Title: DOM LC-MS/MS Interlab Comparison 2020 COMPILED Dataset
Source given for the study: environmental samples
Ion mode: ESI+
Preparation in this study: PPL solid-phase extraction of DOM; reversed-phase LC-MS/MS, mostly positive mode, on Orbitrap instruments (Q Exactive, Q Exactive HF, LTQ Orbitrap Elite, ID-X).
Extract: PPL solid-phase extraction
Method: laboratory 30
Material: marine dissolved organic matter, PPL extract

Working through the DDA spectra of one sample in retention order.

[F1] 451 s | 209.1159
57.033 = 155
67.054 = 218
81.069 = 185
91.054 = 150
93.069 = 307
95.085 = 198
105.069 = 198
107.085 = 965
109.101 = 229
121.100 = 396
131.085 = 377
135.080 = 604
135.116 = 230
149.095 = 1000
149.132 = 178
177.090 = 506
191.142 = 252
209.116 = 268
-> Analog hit: Methyl jasmonate | CCC=CCC1C(=O)CCC1CC(=O)OC | [M+H]+ | delta -16.0313 | -CH4. So [M+H]+ of C12H16O3. Treat the relationship as a lead only.
Peak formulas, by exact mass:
209.116: precursor
177.090: C11H13O2+ loss of CH4O
149.095: C10H13O+ loss of C2H4O2
135.080: C9H11O+ loss of C3H6O2
131.085: C10H11+ loss of C2H6O3
121.100: C9H13+ loss of C3H4O3
109.101: C8H13+
107.085: C8H11+
105.069: C8H9+
95.085: C7H11+
93.069: C7H9+
91.054: C7H7+
81.069: C6H9+
67.054: C5H7+
57.033: C3H5O+

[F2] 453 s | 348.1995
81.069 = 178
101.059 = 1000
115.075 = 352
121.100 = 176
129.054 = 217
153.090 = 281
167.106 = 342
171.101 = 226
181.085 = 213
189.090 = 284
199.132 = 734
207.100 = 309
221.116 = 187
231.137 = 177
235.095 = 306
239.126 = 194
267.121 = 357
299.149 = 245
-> Ion C16H30NO7+, likely [M+NH4]+ of C16H26O7; structure open.
Peak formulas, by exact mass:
267.121: C14H19O5+ loss of C2H11NO2
239.126: C13H19O4+
235.095: C13H15O4+
231.137: C15H19O2+
221.116: C13H17O3+
199.132: C11H19O3+
189.090: C12H13O2+
181.085: C10H13O3+
171.101: C9H15O3+
167.106: C10H15O2+
153.090: C9H13O2+
129.054: C6H9O3+
121.100: C9H13+
115.075: C6H11O2+
101.059: C5H9O2+
81.069: C6H9+

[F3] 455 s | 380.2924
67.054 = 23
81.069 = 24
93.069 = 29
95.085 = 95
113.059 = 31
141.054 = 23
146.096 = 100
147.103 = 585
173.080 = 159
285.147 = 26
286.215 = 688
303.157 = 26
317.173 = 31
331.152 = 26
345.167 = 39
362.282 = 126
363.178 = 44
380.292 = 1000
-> Ion formula probably C26H38NO+.
Peak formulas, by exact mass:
380.292: precursor
362.282: C26H36N+ loss of H2O
286.215: C19H28NO+ loss of C7H10
147.103: C10H13N+•
146.096: C10H12N+
95.085: C7H11+
93.069: C7H9+

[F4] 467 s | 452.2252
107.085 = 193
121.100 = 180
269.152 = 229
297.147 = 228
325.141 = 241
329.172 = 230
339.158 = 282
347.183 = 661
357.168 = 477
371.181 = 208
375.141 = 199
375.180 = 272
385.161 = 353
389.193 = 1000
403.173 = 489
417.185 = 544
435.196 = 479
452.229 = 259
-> Ion C23H34NO8+, likely [M+NH4]+ of C23H30O8; structure open.
Peak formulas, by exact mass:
452.229: precursor
403.173: C22H27O7+ loss of CH7NO
389.193: C22H29O6+ loss of CH5NO2
375.141: C20H23O7+ loss of C3H11NO
357.168: C21H25O5+ loss of C2H9NO3
347.183: C20H27O5+
339.158: C21H23O4+
329.172: C20H25O4+
325.141: C20H21O4+
269.152: C18H21O2+
121.100: C9H13+
107.085: C8H11+

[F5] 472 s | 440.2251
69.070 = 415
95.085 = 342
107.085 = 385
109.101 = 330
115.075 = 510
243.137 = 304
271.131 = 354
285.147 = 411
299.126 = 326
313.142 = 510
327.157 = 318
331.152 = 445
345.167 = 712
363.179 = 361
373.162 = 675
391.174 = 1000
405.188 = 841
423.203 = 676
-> Ion C22H34NO8+, likely [M+NH4]+ of C22H30O8; structure open.
Peak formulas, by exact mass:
405.188: C22H29O7+ loss of H2O + NH3
391.174: C21H27O7+ loss of CH7NO
373.162: C21H25O6+ loss of CH9NO2
363.179: C20H27O6+ loss of C2H7NO2
345.167: C20H25O5+ loss of C2H9NO3
331.152: C19H23O5+
327.157: C20H23O4+
313.142: C19H21O4+
243.137: C16H19O2+
115.075: C6H11O2+
109.101: C8H13+
107.085: C8H11+
95.085: C7H11+
69.070: C5H9+

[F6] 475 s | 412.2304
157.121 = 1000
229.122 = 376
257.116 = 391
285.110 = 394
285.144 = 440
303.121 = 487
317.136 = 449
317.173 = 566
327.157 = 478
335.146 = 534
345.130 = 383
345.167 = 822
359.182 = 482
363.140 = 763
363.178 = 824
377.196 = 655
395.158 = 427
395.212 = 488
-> Ion C21H34NO7+, likely [M+NH4]+ of C21H30O7; structure open.
Peak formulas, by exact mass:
363.178: C20H27O6+ loss of CH7NO
359.182: C21H27O5+ loss of 2 H2O + NH3
345.167: C20H25O5+ loss of CH9NO2
335.146: C18H23O6+ loss of C3H11NO
327.157: C20H23O4+ loss of CH11NO3
317.173: C19H25O4+ loss of C2H9NO3
317.136: C18H21O5+ loss of C3H13NO2
157.121: C9H17O2+

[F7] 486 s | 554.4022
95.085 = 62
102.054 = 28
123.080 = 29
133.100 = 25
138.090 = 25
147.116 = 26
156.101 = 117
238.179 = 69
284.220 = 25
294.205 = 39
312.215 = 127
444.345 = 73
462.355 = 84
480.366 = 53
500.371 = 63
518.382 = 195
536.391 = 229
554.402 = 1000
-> Ion C31H56NO7+, likely [M+H]+ of C31H55NO7; structure open.
Peak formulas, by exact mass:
554.402: precursor
536.391: C31H54NO6+ loss of H2O
518.382: C31H52NO5+ loss of 2 H2O
500.371: C31H50NO4+ loss of 3 H2O
480.366: C28H50NO5+ loss of C3H6O2
462.355: C28H48NO4+ loss of C3H8O3
444.345: C28H46NO3+
312.215: C17H30NO4+
294.205: C17H28NO3+
284.220: C16H30NO3+
238.179: C14H24NO2+
156.101: C8H14NO2+
147.116: C11H15+
138.090: C8H12NO+
133.100: C10H13+
123.080: C8H11O+
102.054: C4H8NO2+
95.085: C7H11+

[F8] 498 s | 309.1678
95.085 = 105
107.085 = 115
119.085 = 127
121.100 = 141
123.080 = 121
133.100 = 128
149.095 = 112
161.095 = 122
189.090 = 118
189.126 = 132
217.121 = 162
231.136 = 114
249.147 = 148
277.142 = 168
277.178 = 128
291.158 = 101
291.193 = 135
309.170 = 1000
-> Unassigned.

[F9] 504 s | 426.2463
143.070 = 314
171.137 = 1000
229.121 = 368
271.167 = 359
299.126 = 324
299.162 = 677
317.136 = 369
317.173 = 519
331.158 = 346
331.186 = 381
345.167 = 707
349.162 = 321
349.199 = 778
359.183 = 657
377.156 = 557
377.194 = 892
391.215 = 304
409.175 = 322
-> Ion C22H36NO7+, likely [M+NH4]+ of C22H32O7; structure open.
Peak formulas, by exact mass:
377.194: C21H29O6+ loss of CH7NO
359.183: C21H27O5+ loss of CH9NO2
349.199: C20H29O5+ loss of C2H7NO2
349.162: C19H25O6+ loss of C3H11NO
345.167: C20H25O5+ loss of C2H11NO2
317.173: C19H25O4+
299.162: C19H23O3+
229.121: C15H17O2+
171.137: C10H19O2+
143.070: C7H11O3+

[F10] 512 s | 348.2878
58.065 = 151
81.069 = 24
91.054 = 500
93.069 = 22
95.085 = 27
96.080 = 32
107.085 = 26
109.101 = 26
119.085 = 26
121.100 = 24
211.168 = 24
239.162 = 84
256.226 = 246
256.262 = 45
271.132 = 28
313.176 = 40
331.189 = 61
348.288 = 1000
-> Ion C22H38NO2+, likely [M]+ of C22H38NO2; structure open.
Peak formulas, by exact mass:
348.288: precursor
256.262: C16H34NO+ loss of C6H4O
256.226: C15H30NO2+ loss of C7H8
211.168: C13H23O2+
121.100: C9H13+
119.085: C9H11+
109.101: C8H13+
107.085: C8H11+
96.080: C6H10N+
95.085: C7H11+
93.069: C7H9+
91.054: C7H7+
81.069: C6H9+
58.065: C3H8N+
Possible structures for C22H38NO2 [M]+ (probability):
C[N+](C)(CCCCCCCCCCCCC(=O)O)Cc1ccccc1 (in silico): 0.19
not listed: 0.81

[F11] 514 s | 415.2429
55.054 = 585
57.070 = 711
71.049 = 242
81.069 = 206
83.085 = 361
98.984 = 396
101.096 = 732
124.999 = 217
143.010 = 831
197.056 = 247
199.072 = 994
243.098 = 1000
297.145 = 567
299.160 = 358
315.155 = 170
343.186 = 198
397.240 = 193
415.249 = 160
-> Ion C18H40O8P+, likely [M+H]+ of C18H39O8P; structure open.
Peak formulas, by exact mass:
343.186: C14H32O7P+ loss of C4H8O
315.155: C12H28O7P+
299.160: C12H28O6P+
297.145: C12H26O6P+
243.098: C8H20O6P+
199.072: C6H16O5P+
197.056: C6H14O5P+
143.010: C2H8O5P+
124.999: C2H6O4P+
101.096: C6H13O+
98.984: H4O4P+
83.085: C6H11+
81.069: C6H9+
71.049: C4H7O+
57.070: C4H9+
55.054: C4H7+
Possible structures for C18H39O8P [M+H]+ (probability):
bis(2-butoxyethyl) 2-(3-hydroxybutoxy)ethyl phosphate, CCCCOCCOP(=O)(OCCOCCCC)OCCOCCC(C)O: 0.07
bis(2-butoxyethyl) 2-(4-hydroxybutoxy)ethyl phosphate, CCCCOCCOP(=O)(OCCOCCCC)OCCOCCCCO: 0.04
not listed: 0.89

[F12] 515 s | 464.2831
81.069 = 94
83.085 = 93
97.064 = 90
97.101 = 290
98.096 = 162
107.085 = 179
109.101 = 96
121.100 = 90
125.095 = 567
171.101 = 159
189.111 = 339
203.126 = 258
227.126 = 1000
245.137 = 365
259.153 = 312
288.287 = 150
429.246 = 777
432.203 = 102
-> Ion C22H42NO9+, likely [M+NH4]+ of C22H38O9; structure open.
Peak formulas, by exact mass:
429.246: C22H37O8+ loss of H2O + NH3
259.153: C13H23O5+
245.137: C12H21O5+
227.126: C12H19O4+
203.126: C10H19O4+
189.111: C9H17O4+
171.101: C9H15O3+
125.095: C8H13O+
121.100: C9H13+
109.101: C8H13+
107.085: C8H11+
97.101: C7H13+
97.064: C6H9O+
83.085: C6H11+
81.069: C6H9+
Possible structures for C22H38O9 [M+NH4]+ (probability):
COC(=O)CCCCCCCC(=O)OCC(O)COC(=O)CCCCCCCC(=O)O (in silico): 0.05
COC(=O)CCCCCCCC(=O)OC(CO)COC(=O)CCCCCCCC(=O)O (in silico): 0.04
COC(=O)CCCCCCCC(=O)OCC(CO)OC(=O)CCCCCCCC(=O)O (in silico): 0.04
not listed: 0.87

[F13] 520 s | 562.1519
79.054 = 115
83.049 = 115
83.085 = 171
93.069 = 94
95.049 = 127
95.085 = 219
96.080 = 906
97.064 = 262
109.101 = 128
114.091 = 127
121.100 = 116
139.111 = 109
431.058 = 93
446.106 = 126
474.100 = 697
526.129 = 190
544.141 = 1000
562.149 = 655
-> Formula only (level 4): ion C26H28NO13+; adduct uncertain.
Peak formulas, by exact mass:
562.149: precursor
544.141: C26H26NO12+ loss of H2O
474.100: C22H20NO11+ loss of C4H8O2
446.106: C21H20NO10+
431.058: C20H15O11+
139.111: C9H15O+
121.100: C9H13+
114.091: C6H12NO+
109.101: C8H13+
97.064: C6H9O+
96.080: C6H10N+
95.085: C7H11+
95.049: C6H7O+
93.069: C7H9+
83.085: C6H11+
83.049: C5H7O+
79.054: C6H7+

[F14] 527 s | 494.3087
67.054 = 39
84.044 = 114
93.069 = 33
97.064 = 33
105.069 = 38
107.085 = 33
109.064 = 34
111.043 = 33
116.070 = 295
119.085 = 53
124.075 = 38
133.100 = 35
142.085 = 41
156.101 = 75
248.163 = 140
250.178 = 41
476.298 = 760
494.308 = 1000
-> The ion is C27H44NO7+.
Peak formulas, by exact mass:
494.308: precursor
476.298: C27H42NO6+ loss of H2O
250.178: C15H24NO2+
248.163: C15H22NO2+
156.101: C8H14NO2+
142.085: C7H12NO2+
133.100: C10H13+
124.075: C7H10NO+
119.085: C9H11+
116.070: C5H10NO2+
111.043: C6H7O2+
109.064: C7H9O+
107.085: C8H11+
105.069: C8H9+
97.064: C6H9O+
93.069: C7H9+
84.044: C4H6NO+
67.054: C5H7+

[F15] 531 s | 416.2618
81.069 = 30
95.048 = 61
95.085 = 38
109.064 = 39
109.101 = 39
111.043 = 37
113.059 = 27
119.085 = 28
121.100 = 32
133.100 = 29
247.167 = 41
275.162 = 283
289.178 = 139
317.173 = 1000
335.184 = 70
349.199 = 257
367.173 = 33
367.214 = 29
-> Ion C21H38NO7+, likely [M+NH4]+ of C21H34O7; structure open.
Peak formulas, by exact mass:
349.199: C20H29O5+ loss of CH9NO2
335.184: C19H27O5+ loss of C2H11NO2
317.173: C19H25O4+ loss of C2H13NO3
289.178: C18H25O3+
95.048: C6H7O+

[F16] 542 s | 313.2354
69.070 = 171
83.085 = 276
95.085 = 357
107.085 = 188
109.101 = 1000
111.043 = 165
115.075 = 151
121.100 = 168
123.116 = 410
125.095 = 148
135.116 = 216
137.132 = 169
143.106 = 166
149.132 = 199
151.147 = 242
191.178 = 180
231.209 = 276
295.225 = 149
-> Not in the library, but it fragments like Nephrosteranic acid (CCCCCCCCCCCC1OC(=O)C(C)C1C(=O)O) offset by +14.0157 = +CH2. Likely C18H32O4, observed as [M+H]+. Treat the relationship as a lead only.
Peak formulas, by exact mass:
295.225: C18H31O3+ loss of H2O
231.209: C17H27+ loss of CH6O4
191.178: C14H23+
151.147: C11H19+
149.132: C11H17+
137.132: C10H17+
135.116: C10H15+
125.095: C8H13O+
123.116: C9H15+
121.100: C9H13+
109.101: C8H13+
107.085: C8H11+
95.085: C7H11+
83.085: C6H11+
69.070: C5H9+

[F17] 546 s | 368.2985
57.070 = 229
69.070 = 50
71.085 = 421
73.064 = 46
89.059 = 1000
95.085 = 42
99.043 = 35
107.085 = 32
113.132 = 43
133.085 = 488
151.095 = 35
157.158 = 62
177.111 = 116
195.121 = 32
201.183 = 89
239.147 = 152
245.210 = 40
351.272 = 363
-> Ion C18H42NO6+, likely [M+NH4]+ of C18H38O6; structure open. Likely class: Organooxygen compounds.
Peak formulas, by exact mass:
351.272: C18H39O6+ loss of NH3
239.147: C10H23O6+
201.183: C12H25O2+
177.111: C8H17O4+
157.158: C10H21O+
133.085: C6H13O3+
113.132: C8H17+
95.085: C7H11+
89.059: C4H9O2+
73.064: C4H9O+
71.085: C5H11+
69.070: C5H9+
57.070: C4H9+
Possible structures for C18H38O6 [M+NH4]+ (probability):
3,6,9,12,15-Pentaoxatricosan-1-ol, CCCCCCCCOCCOCCOCCOCCOCCO: 0.29
CCC(C)CCCCOCCOCCOCCOCCOCCO: 0.11
not listed: 0.60

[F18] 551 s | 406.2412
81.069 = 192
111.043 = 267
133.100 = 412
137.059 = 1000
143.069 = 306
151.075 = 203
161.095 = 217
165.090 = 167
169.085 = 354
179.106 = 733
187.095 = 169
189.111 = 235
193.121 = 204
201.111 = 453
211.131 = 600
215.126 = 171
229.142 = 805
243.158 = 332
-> Ion C19H36NO8+, likely [M+NH4]+ of C19H32O8; structure open.
Peak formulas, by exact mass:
243.158: C13H23O4+
229.142: C12H21O4+
215.126: C11H19O4+
211.131: C12H19O3+
201.111: C10H17O4+
193.121: C12H17O2+
189.111: C9H17O4+
187.095: C9H15O4+
179.106: C11H15O2+
169.085: C9H13O3+
165.090: C10H13O2+
161.095: C11H13O+
151.075: C9H11O2+
143.069: C7H11O3+
137.059: C8H9O2+
133.100: C10H13+
111.043: C6H7O2+
81.069: C6H9+

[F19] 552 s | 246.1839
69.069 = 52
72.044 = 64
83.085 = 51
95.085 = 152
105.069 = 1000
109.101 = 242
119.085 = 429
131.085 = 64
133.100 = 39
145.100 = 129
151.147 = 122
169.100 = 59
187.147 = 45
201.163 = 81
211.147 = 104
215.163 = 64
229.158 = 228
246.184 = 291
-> The ion is C16H24NO+.
Peak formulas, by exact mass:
246.184: precursor
229.158: C16H21O+ loss of NH3
211.147: C16H19+ loss of H2O + NH3
201.163: C15H21+ loss of CH3NO
187.147: C14H19+ loss of C2H5NO
169.100: C13H13+ loss of C3H11NO
151.147: C11H19+ loss of C5H5NO
145.100: C11H13+
131.085: C10H11+
119.085: C9H11+
109.101: C8H13+
105.069: C8H9+
95.085: C7H11+
83.085: C6H11+
72.044: C3H6NO+
69.069: C5H9+

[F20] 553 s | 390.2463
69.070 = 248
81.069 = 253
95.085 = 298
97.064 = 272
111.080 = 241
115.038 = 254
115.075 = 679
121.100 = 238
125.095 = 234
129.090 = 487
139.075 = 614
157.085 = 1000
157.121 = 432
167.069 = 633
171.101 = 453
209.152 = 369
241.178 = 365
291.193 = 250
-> Ion C19H36NO7+, likely [M+NH4]+ of C19H32O7; structure open.
Peak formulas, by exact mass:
291.193: C18H27O3+ loss of CH9NO4
241.178: C14H25O3+
209.152: C13H21O2+
171.101: C9H15O3+
167.069: C9H11O3+
157.121: C9H17O2+
157.085: C8H13O3+
139.075: C8H11O2+
129.090: C7H13O2+
125.095: C8H13O+
121.100: C9H13+
115.075: C6H11O2+
115.038: C5H7O3+
111.080: C7H11O+
97.064: C6H9O+
95.085: C7H11+
81.069: C6H9+
69.070: C5H9+

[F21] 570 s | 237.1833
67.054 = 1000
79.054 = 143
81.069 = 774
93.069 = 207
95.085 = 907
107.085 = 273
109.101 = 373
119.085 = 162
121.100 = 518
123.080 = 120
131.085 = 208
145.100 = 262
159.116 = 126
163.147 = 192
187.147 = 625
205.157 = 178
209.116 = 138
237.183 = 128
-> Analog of FA 18:3 methyl ester; mass difference -56.0626, -C4H8. Likely C15H24O2, observed as [M+H]+. Suggests C4H8 fewer (shorter chain). The formula is firmer than the structure.
Peak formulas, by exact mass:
237.183: precursor
205.157: C14H21O+ loss of CH4O
187.147: C14H19+ loss of CH6O2
163.147: C12H19+ loss of C3H6O2
159.116: C12H15+ loss of C3H10O2
123.080: C8H11O+
121.100: C9H13+
119.085: C9H11+
109.101: C8H13+
107.085: C8H11+
95.085: C7H11+
93.069: C7H9+
81.069: C6H9+
79.054: C6H7+
67.054: C5H7+

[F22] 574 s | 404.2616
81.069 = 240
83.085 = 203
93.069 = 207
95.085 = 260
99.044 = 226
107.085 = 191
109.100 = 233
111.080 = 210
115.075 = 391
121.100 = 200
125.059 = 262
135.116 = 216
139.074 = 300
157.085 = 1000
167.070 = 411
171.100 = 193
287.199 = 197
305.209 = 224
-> Ion C20H38NO7+, likely [M+NH4]+ of C20H34O7; structure open.
Peak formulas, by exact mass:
305.209: C19H29O3+ loss of CH9NO4
287.199: C19H27O2+
171.100: C9H15O3+
167.070: C9H11O3+
157.085: C8H13O3+
139.074: C8H11O2+
135.116: C10H15+
125.059: C7H9O2+
121.100: C9H13+
115.075: C6H11O2+
111.080: C7H11O+
109.100: C8H13+
107.085: C8H11+
99.044: C5H7O2+
95.085: C7H11+
93.069: C7H9+
83.085: C6H11+
81.069: C6H9+

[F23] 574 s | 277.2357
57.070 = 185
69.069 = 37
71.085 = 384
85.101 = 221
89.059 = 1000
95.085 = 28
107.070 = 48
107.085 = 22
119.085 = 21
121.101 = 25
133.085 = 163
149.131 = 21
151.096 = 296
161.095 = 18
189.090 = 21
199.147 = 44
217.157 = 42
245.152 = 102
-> Ion C15H33O4+, likely [M+H]+ of C15H32O4; structure open. Likely class: Organooxygen compounds.
Peak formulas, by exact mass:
151.096: C6H15O4+
107.070: C4H11O3+
85.101: C6H13+
71.085: C5H11+
57.070: C4H9+
Possible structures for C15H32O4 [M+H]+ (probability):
2-[2-(2-nonoxyethoxy)ethoxy]ethanol, CCCCCCCCCOCCOCCOCCO: 0.53
not listed: 0.47

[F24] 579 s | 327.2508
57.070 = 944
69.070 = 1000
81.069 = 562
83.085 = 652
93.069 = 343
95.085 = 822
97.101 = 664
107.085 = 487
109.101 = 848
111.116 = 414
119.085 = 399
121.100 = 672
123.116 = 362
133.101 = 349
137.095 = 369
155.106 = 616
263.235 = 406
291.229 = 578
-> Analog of FA 18:2; mass difference +46.0055, +CH2O2. That gives C19H34O4 ([M+H]+). Treat the relationship as a lead only.
Peak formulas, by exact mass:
291.229: C19H31O2+ loss of 2 H2O
263.235: C18H31O+ loss of CH2O2 + H2O
155.106: C9H15O2+
137.095: C9H13O+
133.101: C10H13+
123.116: C9H15+
121.100: C9H13+
119.085: C9H11+
111.116: C8H15+
109.101: C8H13+
107.085: C8H11+
97.101: C7H13+
95.085: C7H11+
93.069: C7H9+
83.085: C6H11+
81.069: C6H9+
69.070: C5H9+
57.070: C4H9+

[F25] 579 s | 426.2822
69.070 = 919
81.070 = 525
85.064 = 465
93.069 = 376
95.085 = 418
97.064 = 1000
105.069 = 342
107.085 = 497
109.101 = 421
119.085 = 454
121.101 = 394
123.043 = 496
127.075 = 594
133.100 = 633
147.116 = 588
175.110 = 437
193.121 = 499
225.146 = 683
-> Ion C23H40NO6+, likely [M+NH4]+ of C23H36O6; structure open.
Peak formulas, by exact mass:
225.146: C13H21O3+
193.121: C12H17O2+
175.110: C12H15O+
147.116: C11H15+
133.100: C10H13+
127.075: C7H11O2+
123.043: C7H7O2+
121.101: C9H13+
119.085: C9H11+
109.101: C8H13+
107.085: C8H11+
105.069: C8H9+
97.064: C6H9O+
95.085: C7H11+
93.069: C7H9+
85.064: C5H9O+
81.070: C6H9+
69.070: C5H9+

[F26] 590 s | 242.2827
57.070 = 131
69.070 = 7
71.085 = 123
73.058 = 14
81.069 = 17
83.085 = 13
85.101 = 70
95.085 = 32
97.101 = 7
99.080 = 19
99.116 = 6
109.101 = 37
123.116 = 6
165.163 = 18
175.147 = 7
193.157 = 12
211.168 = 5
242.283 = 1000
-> The ion is C16H36N+. Likely class: Organonitrogen compounds.
Peak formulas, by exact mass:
242.283: precursor
99.116: C7H15+
97.101: C7H13+
85.101: C6H13+
83.085: C6H11+
71.085: C5H11+
69.070: C5H9+
57.070: C4H9+

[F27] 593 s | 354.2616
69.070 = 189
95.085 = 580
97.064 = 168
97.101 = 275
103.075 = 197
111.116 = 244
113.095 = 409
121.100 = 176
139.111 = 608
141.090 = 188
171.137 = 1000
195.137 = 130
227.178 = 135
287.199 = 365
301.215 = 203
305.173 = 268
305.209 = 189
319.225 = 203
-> Ion C20H36NO4+, likely [M+NH4]+ of C20H32O4; structure open.
Peak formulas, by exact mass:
319.225: C20H31O3+ loss of H2O + NH3
305.209: C19H29O3+ loss of CH7NO
301.215: C20H29O2+ loss of 2 H2O + NH3
287.199: C19H27O2+ loss of CH9NO2
227.178: C17H23+
195.137: C12H19O2+
171.137: C10H19O2+
141.090: C8H13O2+
139.111: C9H15O+
121.100: C9H13+
113.095: C7H13O+
111.116: C8H15+
103.075: C5H11O2+
97.101: C7H13+
97.064: C6H9O+
95.085: C7H11+
69.070: C5H9+

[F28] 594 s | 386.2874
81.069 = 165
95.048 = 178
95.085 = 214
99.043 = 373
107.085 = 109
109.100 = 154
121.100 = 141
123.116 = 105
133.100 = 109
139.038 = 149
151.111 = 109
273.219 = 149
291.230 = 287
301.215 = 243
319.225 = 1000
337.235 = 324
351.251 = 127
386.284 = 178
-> The ion is C21H40NO5+.
Peak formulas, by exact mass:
386.284: precursor
351.251: C21H35O4+ loss of H2O + NH3
337.235: C20H33O4+ loss of CH7NO
319.225: C20H31O3+ loss of CH9NO2
301.215: C20H29O2+ loss of CH11NO3
291.230: C19H31O2+ loss of C2H9NO3
273.219: C19H29O+
151.111: C10H15O+
139.038: C7H7O3+
133.100: C10H13+
123.116: C9H15+
121.100: C9H13+
109.100: C8H13+
107.085: C8H11+
99.043: C5H7O2+
95.085: C7H11+
95.048: C6H7O+
81.069: C6H9+

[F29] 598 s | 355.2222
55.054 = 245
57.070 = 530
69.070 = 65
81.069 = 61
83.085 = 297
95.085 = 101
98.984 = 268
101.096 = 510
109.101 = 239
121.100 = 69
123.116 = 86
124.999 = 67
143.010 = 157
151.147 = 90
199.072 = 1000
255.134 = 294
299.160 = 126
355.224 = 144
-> Ion C16H36O6P+, likely [M+H]+ of C16H35O6P; structure open.
Peak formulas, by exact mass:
355.224: precursor
299.160: C12H28O6P+ loss of C4H8
255.134: C10H24O5P+
199.072: C6H16O5P+
151.147: C11H19+
143.010: C2H8O5P+
124.999: C2H6O4P+
123.116: C9H15+
121.100: C9H13+
109.101: C8H13+
101.096: C6H13O+
98.984: H4O4P+
95.085: C7H11+
83.085: C6H11+
81.069: C6H9+
69.070: C5H9+
57.070: C4H9+
55.054: C4H7+
Possible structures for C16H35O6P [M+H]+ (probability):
CCCCOCCOP(=O)(OCCCC)OCCOCCCC (in silico): 0.21
not listed: 0.79
